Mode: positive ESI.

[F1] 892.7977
strong (>30%): 575.5007 [C37H67O4+] 577.5181 [C37H69O4+] 601.5177 603.5310 [C39H71O4+] 857.7578 [C55H101O6+ (loss of H2O + NH3)] 875.7448
medium (5-30%): 592.5022 593.5074 619.5220 827.6597
Identity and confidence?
Likely formula C55H102O7 ([M+NH4]+, ion C55H106NO7+). Eluted at 564 s.

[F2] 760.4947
strong (>30%): 184.0728 [C5H15NO4P+] 760.5054
medium (5-30%): 59.0621 702.4995
weak (<5%): 185.0764 638.4523 702.5600 742.5474 743.5026 758.1431
Annotation?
Precursor ion composition C43H71NO8P+; no structure assigned. Eluted at 308 s.

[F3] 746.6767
strong (>30%): 746.6833 [precursor]
medium (5-30%): 74.0962 [C4H12N+] 100.1123 [C6H14N+] 184.0731 369.3524 [C27H45+] 605.5417
weak (<5%): 102.1244 261.2522 339.2948 729.7198
What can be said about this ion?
Precursor ion composition C51H88NO2+; no structure assigned. Eluted at 628 s.

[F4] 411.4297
strong (>30%): 100.1131 [C6H14N+] 312.3261 [C20H42NO+ (loss of C6H13N)] 324.3280 [C21H42NO+ (loss of C5H13N)] 411.4305 [precursor]
medium (5-30%): 88.1146 282.1835
weak (<5%): 83.0852 223.1077 310.1785 312.1853
Which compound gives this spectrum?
Ion formula C26H55N2O+; adduct and structure open. Eluted at 262 s.

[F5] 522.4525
strong (>30%): 505.4221 [C32H57O4+ (loss of NH3)]
medium (5-30%): 100.1129 101.1122 102.1269 132.1387 184.0721 469.4037 [C32H53O2+ (loss of 2 H2O + NH3)] 481.2132 487.4180 [C32H55O3+ (loss of H2O + NH3)] 504.3433
Annotation?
Formula only (level 4): ion C32H60NO4+; adduct uncertain. Eluted at 200 s.

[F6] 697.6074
strong (>30%): 370.3557 697.6064 [precursor]
medium (5-30%): 59.0627 293.2090 [C13H29N2O5+] 369.3495 582.5440 [C36H72NO4+] 680.5610
weak (<5%): 294.2146 311.2198 312.2260
Best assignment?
Ion formula C41H81N2O6+; adduct and structure open. This ion alone may not settle the call. Eluted at 518 s.

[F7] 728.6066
strong (>30%): 548.5399 [C36H70NO2+] 587.5309 710.5926 [C42H80NO7+ (loss of H2O)]
medium (5-30%): 264.2690 [C18H34N+] 337.2738 [C21H37O3+] 338.2782 339.2813 391.2801 530.5312 [C36H68NO+] 586.5243
Annotation?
Likely formula C42H81NO8 ([M+H]+, ion C42H82NO8+). Likely class: Sphingolipids. Eluted at 405 s.

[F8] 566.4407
strong (>30%): 88.1137 369.3511 [C27H45+] 479.3741 [C29H51O5+ (loss of C4H9NO)]
medium (5-30%): 391.3103 419.3548 461.3581 548.3795
weak (<5%): 88.0773 147.1179 [C11H15+] 153.0527
Annotation?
Ion formula C33H60NO6+; adduct and structure open. Eluted at 246 s.

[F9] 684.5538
strong (>30%): 339.2890 [C21H39O3+] 684.5541 [precursor]
medium (5-30%): 311.2357 [C22H31O+] 385.2752 [C25H37O3+] 649.5104 667.5262 [C43H71O5+ (loss of NH3)]
weak (<5%): 211.1512 269.2279 293.2281 [C22H29+] 649.5383
What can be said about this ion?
Ion formula C43H74NO5+; adduct and structure open. Eluted at 448 s.

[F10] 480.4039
strong (>30%): 445.3677 [C29H49O3+ (loss of H2O + NH3)] 463.3782 [C29H51O4+ (loss of NH3)] 480.4029 [precursor]
medium (5-30%): 88.1133 167.0699 [C9H11O3+] 337.3454 [C23H45O+] 385.3447 [C27H45O+ (loss of C2H9NO3)] 403.3590 [C27H47O2+ (loss of C2H7NO2)] 417.3716 [C28H49O2+ (loss of CH5NO2)] 427.3596 [C29H47O2+ (loss of 2 H2O + NH3)]
Which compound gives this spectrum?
Ion formula C29H54NO4+; adduct and structure open. Eluted at 290 s.

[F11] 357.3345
strong (>30%): 339.3272 [C22H43O2+ (loss of H2O)]
medium (5-30%): 95.0858 [C7H11+] 100.1128 267.2664 [C18H35O+ (loss of C4H10O2)] 296.9551 340.3542
weak (<5%): 57.0720 59.0645 88.1130 340.1669
What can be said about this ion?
Likely formula C22H44O3 ([M+H]+, ion C22H45O3+). Eluted at 288 s.
Possible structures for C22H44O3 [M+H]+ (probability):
18% 3-hydroxybutyl octadecanoate, CCCCCCCCCCCCCCCCCC(=O)OCCC(C)O
4% 2-hydroxybutyl octadecanoate, CCCCCCCCCCCCCCCCCC(=O)OCC(O)CC
78% other

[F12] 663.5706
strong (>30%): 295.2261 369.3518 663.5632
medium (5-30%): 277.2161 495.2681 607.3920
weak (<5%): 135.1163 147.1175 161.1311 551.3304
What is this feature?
Unassigned. Eluted at 563 s.

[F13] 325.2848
strong (>30%): 208.1683 [C13H22NO+] 325.2840 [precursor]
medium (5-30%): 88.1131 [C5H14N+] 180.1741 [C12H22N+] 223.1094 226.1805 [C13H24NO2+ (loss of C6H13N)] 238.1532 266.1845 280.0925 308.2593 [C19H34NO2+ (loss of NH3)]
What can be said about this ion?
Ion formula C19H37N2O2+; adduct and structure open. Eluted at 1105 s.

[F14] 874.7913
strong (>30%): 874.7794 [precursor]
medium (5-30%): 575.5016 [C37H67O4+] 577.5184 [C37H69O4+] 601.5184 [C39H69O4+]
weak (<5%): 263.2383 576.5135 600.4986 603.5369 [C39H71O4+] 787.6006 857.7595 [C55H101O6+ (loss of NH3)]
Which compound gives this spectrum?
Likely formula C55H100O6 ([M+NH4]+, ion C55H104NO6+). Eluted at 910 s.

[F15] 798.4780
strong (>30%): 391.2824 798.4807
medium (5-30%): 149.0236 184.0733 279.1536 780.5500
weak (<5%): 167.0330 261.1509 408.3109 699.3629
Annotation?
No annotation. Eluted at 250 s.

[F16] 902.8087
strong (>30%): 603.5327 [C39H71O4+] 902.8133 [precursor]
medium (5-30%): 601.5176 [C39H69O4+] 605.5480 [C39H73O4+]
weak (<5%): 265.2521 577.5203 602.5181 604.5325 629.5449 885.7877 [C57H105O6+ (loss of NH3)]
Annotation?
Best ion formula, uncertain: C57H108NO6+. Eluted at 742 s.

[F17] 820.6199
strong (>30%): 762.6021 820.6221 [precursor]
medium (5-30%): 184.0736 [C5H15NO4P+]
weak (<5%): 580.5376 721.5568 817.9987
What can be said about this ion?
[M+H]+ of PC O-40:6, C48H86NO7P (rule-based lipid annotation). Eluted at 432 s.

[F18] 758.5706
strong (>30%): 758.5659 [precursor]
medium (5-30%): 184.0725 [C5H15NO4P+]
weak (<5%): 88.1117 [C5H14N+] 671.3361
What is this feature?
Likely formula C42H80NO8P ([M+H]+, ion C42H81NO8P+). Likely class: Glycerophospholipids. Eluted at 214 s.

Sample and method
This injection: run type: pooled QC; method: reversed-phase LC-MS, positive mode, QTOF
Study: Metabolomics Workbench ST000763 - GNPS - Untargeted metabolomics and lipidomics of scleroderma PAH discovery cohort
